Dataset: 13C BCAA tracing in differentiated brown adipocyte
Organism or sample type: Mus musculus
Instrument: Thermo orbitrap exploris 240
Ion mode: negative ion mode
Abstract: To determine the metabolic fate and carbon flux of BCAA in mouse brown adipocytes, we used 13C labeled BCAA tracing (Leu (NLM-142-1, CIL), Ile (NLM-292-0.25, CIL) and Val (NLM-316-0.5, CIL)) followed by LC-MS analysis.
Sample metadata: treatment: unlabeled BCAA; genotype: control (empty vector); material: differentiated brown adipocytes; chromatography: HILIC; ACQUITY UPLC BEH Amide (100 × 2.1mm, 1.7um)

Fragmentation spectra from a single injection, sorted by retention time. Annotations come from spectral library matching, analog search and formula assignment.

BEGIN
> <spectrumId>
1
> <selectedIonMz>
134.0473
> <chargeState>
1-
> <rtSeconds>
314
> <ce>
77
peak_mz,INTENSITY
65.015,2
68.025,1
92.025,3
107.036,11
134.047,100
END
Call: The ion is C5H4N5-.
Peak formulas, by exact mass: 65.015: C3HN2-; 92.025: C4H2N3-; 107.036: C4H3N4-; 134.047: C5H4N5- precursor

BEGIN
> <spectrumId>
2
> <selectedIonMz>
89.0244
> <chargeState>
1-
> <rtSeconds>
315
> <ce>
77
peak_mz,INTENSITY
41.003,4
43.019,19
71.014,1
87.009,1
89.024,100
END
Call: The ion is C3H5O3-. May be an in-source fragment.
Peak formulas, by exact mass: 41.003: C2HO-; 43.019: C2H3O-; 71.014: C3H3O2-; 89.024: C3H5O3- precursor

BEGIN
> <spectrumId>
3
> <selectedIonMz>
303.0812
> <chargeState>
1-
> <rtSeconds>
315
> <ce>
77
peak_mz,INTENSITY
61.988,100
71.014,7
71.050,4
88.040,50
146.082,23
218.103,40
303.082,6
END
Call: The ion is C9H16N2NaO8-. This ion alone may not settle the call.
Peak formulas, by exact mass: 71.014: C3H3O2-; 88.040: C3H6NO2-; 146.082: C6H12NO3-; 303.082: C9H16N2NaO8- precursor

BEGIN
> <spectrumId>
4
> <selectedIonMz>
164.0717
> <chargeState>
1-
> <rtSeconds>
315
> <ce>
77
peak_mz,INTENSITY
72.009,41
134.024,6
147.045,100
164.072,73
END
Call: The ion is C9H10NO2-.
Peak formulas, by exact mass: 72.009: C2H2NO2-; 147.045: C9H7O2-; 164.072: C9H10NO2- precursor

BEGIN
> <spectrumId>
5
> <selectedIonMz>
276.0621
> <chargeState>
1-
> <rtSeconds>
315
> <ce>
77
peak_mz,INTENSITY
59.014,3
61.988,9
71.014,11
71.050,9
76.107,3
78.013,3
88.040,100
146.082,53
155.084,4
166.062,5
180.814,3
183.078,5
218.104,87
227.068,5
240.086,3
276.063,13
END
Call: The ion is C9H16ClNNaO5-. This ion alone may not settle the call.
Peak formulas, by exact mass: 71.014: C3H3O2-; 71.050: C4H7O-; 88.040: C3H6NO2-; 146.082: C6H12NO3-; 218.104: C9H16NO5-; 276.063: C9H16ClNNaO5- precursor

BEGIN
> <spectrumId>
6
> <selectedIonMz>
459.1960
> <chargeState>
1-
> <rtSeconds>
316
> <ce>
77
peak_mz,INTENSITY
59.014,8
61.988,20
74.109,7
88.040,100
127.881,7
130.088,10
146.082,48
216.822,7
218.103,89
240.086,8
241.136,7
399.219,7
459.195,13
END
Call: The ion is C18H32N2NaO10-. This ion alone may not settle the call.
Peak formulas, by exact mass: 59.014: C2H3O2-; 88.040: C3H6NO2-; 130.088: C6H12NO2-; 146.082: C6H12NO3-; 218.103: C9H16NO5-; 240.086: C9H15NNaO5-; 241.136: C15H17N2O-; 459.195: C18H32N2NaO10- precursor

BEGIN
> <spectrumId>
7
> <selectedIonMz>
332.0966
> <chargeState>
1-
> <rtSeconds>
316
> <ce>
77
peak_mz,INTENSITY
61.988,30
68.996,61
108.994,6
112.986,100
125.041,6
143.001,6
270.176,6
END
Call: The ion is C11H17F3NO7-. This ion alone may not settle the call.
Peak formulas, by exact mass: 68.996: CF3-; 108.994: C2H2FO4-; 112.986: C2F3O2-

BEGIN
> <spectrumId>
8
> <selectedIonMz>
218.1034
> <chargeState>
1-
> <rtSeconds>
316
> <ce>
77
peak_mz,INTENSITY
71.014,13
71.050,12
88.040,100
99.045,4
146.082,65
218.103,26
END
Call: Neutral formula C9H17NO5 ([M-H]-); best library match pantothenic acid, SMILES CC(C)(CO)C(O)C(=O)NCCC(=O)O. May be an in-source fragment of 3.
Peak formulas, by exact mass: 71.014: C3H3O2-; 71.050: C4H7O- from *C(C)(C)CO; 88.040: C3H6NO2-; 99.045: C5H7O2-; 146.082: C6H12NO3- from *NC(=O)C(O)C(C)(C)CO; 218.103: C9H16NO5- precursor

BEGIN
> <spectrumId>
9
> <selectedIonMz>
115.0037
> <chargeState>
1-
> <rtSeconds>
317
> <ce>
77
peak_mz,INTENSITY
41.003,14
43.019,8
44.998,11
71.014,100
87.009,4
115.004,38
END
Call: The ion is C4H3O4-.
Peak formulas, by exact mass: 41.003: C2HO-; 43.019: C2H3O-; 44.998: CHO2-; 71.014: C3H3O2-; 115.004: C4H3O4- precursor

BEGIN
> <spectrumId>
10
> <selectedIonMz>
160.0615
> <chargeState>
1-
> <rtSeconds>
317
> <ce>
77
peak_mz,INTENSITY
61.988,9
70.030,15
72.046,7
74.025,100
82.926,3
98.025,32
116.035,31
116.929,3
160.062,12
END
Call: C6H11NO4, [M-H]-, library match (level 2). SMILES N(C(C)=O)C(C(=O)O)C(C)O.
Peak formulas, by exact mass: 70.030: C3H4NO-; 72.046: C3H6NO-; 74.025: C2H4NO2- glycinate; 98.025: C4H4NO2-; 116.035: C4H6NO3-; 160.062: C6H10NO4- precursor

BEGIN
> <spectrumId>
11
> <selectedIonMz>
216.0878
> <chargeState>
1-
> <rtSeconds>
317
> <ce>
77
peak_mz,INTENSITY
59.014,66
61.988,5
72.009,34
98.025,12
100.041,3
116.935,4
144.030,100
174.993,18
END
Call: Ion C9H14NO5-, likely [M-H]- of C9H15NO5; structure open.
Peak formulas, by exact mass: 59.014: C2H3O2-; 72.009: C2H2NO2-; 98.025: C4H4NO2-; 144.030: C5H6NO4-

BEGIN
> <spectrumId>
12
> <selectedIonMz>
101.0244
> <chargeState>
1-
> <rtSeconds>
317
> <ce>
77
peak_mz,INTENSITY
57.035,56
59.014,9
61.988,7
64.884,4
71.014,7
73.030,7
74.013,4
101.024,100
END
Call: The ion is C4H5O3-. May be an in-source fragment.
Peak formulas, by exact mass: 57.035: C3H5O-; 59.014: C2H3O2-; 71.014: C3H3O2-; 73.030: C3H5O2-; 101.024: C4H5O3- precursor

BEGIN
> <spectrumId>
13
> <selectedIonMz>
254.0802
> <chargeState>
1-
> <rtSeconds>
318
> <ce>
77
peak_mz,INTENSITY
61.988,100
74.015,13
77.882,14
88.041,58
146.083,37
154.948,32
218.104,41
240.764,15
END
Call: The ion is C9H17ClNO5-.
Peak formulas, by exact mass: 88.041: C3H6NO2-; 146.083: C6H12NO3-; 218.104: C9H16NO5-

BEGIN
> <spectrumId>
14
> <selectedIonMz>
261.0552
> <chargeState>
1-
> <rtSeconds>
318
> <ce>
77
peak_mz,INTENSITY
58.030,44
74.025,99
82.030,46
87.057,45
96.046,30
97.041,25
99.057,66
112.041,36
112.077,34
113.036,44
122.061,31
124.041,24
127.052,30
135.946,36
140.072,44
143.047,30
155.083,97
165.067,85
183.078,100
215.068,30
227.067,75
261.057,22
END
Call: Ion C9H13N2O5S-, likely [M-H]- of C9H14N2O5S; structure open.
Peak formulas, by exact mass: 58.030: C2H4NO-; 74.025: C2H4NO2-; 82.030: C4H4NO-; 87.057: C3H7N2O-; 96.046: C5H6NO-; 97.041: C4H5N2O-; 99.057: C4H7N2O-; 112.041: C5H6NO2-; 112.077: C6H10NO-; 113.036: C4H5N2O2-; 122.061: C7H8NO-; 124.041: C6H6NO2-; 127.052: C5H7N2O2-; 140.072: C7H10NO2-; 143.047: C5H7N2O3-; 155.083: C7H11N2O2-; 165.067: C8H9N2O2-; 183.078: C8H11N2O3-; 215.068: C8H11N2O5-; 227.067: C9H11N2O5-; 261.057: C9H13N2O5S- precursor
Ranked candidates for C9H14N2O5S [M-H]-: O=CCCC(=O)NC(CS)C(=O)NCC(=O)O (in silico), p=0.18; none of these, p=0.82

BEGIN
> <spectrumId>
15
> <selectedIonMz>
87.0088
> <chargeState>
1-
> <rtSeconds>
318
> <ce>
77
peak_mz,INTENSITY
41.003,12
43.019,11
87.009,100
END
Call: The ion is C3H3O3-.
Peak formulas, by exact mass: 41.003: C2HO-; 43.019: C2H3O-; 87.009: C3H3O3- precursor

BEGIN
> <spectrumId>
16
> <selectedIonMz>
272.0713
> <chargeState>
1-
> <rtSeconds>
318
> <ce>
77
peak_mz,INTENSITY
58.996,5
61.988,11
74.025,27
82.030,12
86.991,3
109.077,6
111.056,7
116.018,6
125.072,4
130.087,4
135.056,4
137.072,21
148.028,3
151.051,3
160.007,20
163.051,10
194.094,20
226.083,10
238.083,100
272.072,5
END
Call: The ion is C10H14N3O4S-.
Peak formulas, by exact mass: 58.996: C2H3S-; 74.025: C2H4NO2-; 82.030: C4H4NO-; 109.077: C6H9N2-; 111.056: C5H7N2O-; 116.018: C4H6NOS-; 130.087: C6H12NO2-; 135.056: C7H7N2O-; 137.072: C7H9N2O-; 160.007: C5H6NO3S-; 163.051: C8H7N2O2-; 194.094: C9H12N3O2-; 226.083: C9H12N3O4-; 238.083: C10H12N3O4-; 272.072: C10H14N3O4S- precursor

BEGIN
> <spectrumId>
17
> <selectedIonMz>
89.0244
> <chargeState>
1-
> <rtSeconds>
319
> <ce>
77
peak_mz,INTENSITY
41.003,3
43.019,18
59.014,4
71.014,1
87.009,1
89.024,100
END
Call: The ion is C3H5O3-.
Peak formulas, by exact mass: 41.003: C2HO-; 43.019: C2H3O-; 59.014: C2H3O2-; 71.014: C3H3O2-; 89.024: C3H5O3- precursor

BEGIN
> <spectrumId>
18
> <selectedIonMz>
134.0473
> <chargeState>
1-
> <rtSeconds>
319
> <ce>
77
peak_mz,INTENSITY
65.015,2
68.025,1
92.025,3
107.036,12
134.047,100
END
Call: C5H5N5, seen as [M-H]-; assigned to Adenine, Nc1nc[nH]c2ncnc1-2.
Peak formulas, by exact mass: 65.015: C3HN2-; 92.025: C4H2N3-; 107.036: C4H3N4-; 134.047: C5H4N5- precursor
Ranked candidates for C5H5N5 [M-H]-: Adenine, Nc1nc[nH]c2ncnc1-2, p=0.95; none of these, p=0.05

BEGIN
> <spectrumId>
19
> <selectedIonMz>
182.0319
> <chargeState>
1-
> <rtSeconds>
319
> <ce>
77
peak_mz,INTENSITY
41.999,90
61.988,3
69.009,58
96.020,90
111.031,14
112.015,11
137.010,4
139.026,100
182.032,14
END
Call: The ion is C5H4N5O3-.
Peak formulas, by exact mass: 41.999: CNO-; 69.009: C2HN2O-; 96.020: C3H2N3O-; 112.015: C3H2N3O2-; 139.026: C4H3N4O2-; 182.032: C5H4N5O3- precursor

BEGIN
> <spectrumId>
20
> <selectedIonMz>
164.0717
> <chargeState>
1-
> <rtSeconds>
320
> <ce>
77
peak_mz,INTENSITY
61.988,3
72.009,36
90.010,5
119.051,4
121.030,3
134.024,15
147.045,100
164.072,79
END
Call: The ion is C9H10NO2-.
Peak formulas, by exact mass: 72.009: C2H2NO2-; 119.051: C8H7O-; 147.045: C9H7O2-; 164.072: C9H10NO2- precursor

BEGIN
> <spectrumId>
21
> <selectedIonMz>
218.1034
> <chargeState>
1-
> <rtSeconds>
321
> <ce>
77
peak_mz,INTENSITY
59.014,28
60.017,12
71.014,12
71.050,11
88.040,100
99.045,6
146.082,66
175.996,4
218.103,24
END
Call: Level 2: pantothenic acid | C9H17NO5 | [M-H]- | CC(C)(CO)C(O)C(=O)NCCC(=O)O.
Peak formulas, by exact mass: 59.014: C2H3O2- acetate or sugar cross-ring ion; 71.014: C3H3O2-; 71.050: C4H7O- from *C(C)(C)CO; 88.040: C3H6NO2-; 99.045: C5H7O2-; 146.082: C6H12NO3- from *NC(=O)C(O)C(C)(C)CO; 218.103: C9H16NO5- precursor

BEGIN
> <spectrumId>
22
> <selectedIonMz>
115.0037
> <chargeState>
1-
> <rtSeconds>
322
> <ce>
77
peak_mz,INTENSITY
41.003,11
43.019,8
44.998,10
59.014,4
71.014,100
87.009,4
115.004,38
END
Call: The ion is C4H3O4-.
Peak formulas, by exact mass: 41.003: C2HO-; 43.019: C2H3O-; 44.998: CHO2-; 71.014: C3H3O2-; 87.009: C3H3O3-; 115.004: C4H3O4- precursor

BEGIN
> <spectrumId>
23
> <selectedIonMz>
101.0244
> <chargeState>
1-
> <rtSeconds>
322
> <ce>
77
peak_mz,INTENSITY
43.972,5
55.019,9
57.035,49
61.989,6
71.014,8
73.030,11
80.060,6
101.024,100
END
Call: The ion is C4H5O3-. May be an in-source fragment.
Peak formulas, by exact mass: 55.019: C3H3O-; 57.035: C3H5O-; 71.014: C3H3O2-; 73.030: C3H5O2-; 101.024: C4H5O3- precursor

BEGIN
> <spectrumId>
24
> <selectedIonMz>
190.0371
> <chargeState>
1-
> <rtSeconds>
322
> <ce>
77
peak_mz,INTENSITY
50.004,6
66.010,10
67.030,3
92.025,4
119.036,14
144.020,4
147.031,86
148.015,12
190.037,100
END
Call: The ion is C7H4N5O2-.
Peak formulas, by exact mass: 50.004: C3N-; 92.025: C4H2N3-; 119.036: C5H3N4-; 190.037: C7H4N5O2- precursor

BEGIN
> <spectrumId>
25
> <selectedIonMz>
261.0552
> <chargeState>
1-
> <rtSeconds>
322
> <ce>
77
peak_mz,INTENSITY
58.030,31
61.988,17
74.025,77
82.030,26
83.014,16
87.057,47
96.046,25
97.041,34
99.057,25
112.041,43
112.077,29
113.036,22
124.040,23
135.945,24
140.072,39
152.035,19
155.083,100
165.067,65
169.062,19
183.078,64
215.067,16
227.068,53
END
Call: The ion is C9H13N2O5S-.
Peak formulas, by exact mass: 58.030: C2H4NO-; 74.025: C2H4NO2-; 82.030: C4H4NO-; 83.014: C4H3O2-; 87.057: C3H7N2O-; 96.046: C5H6NO-; 97.041: C4H5N2O-; 99.057: C4H7N2O-; 112.041: C5H6NO2-; 112.077: C6H10NO-; 113.036: C4H5N2O2-; 124.040: C6H6NO2-; 140.072: C7H10NO2-; 152.035: C7H6NO3-; 155.083: C7H11N2O2-; 165.067: C8H9N2O2-; 169.062: C7H9N2O3-; 183.078: C8H11N2O3-; 215.067: C8H11N2O5-; 227.068: C9H11N2O5-
